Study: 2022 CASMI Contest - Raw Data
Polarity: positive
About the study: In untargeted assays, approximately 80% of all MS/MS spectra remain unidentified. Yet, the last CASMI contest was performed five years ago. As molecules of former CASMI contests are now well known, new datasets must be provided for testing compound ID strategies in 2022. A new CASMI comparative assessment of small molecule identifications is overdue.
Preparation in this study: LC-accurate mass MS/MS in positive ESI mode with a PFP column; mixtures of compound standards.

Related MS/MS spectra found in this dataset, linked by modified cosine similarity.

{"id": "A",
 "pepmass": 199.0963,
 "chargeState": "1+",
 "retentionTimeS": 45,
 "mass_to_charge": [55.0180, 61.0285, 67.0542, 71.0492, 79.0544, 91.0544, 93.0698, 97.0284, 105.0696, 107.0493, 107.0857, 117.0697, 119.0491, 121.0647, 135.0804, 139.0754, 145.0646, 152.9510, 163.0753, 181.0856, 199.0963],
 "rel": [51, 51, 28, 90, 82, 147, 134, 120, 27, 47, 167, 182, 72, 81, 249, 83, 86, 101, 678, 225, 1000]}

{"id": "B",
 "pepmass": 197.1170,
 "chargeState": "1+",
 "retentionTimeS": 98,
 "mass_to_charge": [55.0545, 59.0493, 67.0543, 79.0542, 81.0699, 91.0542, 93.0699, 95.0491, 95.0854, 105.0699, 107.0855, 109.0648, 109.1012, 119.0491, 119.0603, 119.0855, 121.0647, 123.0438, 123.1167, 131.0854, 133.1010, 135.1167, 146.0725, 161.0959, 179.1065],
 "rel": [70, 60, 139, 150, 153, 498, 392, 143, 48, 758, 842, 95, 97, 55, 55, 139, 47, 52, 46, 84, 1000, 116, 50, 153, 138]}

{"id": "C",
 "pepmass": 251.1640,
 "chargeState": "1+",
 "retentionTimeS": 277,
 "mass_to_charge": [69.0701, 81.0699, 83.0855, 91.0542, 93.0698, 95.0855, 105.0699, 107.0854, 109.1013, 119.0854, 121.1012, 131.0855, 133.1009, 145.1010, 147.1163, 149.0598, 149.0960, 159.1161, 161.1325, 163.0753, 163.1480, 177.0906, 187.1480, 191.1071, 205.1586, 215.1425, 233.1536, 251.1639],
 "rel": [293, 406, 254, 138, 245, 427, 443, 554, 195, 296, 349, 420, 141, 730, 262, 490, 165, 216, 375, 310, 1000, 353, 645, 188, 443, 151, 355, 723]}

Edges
A = B +O -CH2 (1.9792)
C = B +C4H6 (54.0469)

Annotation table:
B: [M+H]+, C11H16O3, CC1(C)CC(O)CC2(C)OC(=O)C=C12, Loliolide [level 2]. (Benzofurans)
A: Likely formula C10H14O4 ([M+H]+, ion C10H15O4+).
C: Level 3: related to the [M+H]+ ion of Alloalantolactone, C=C1C(=O)OC2CC3(C)CCCC(C)=C3CC12, with +H2O (+18.0106 Da). 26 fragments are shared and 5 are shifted. Ion formula C15H23O3+. The link is tentative.
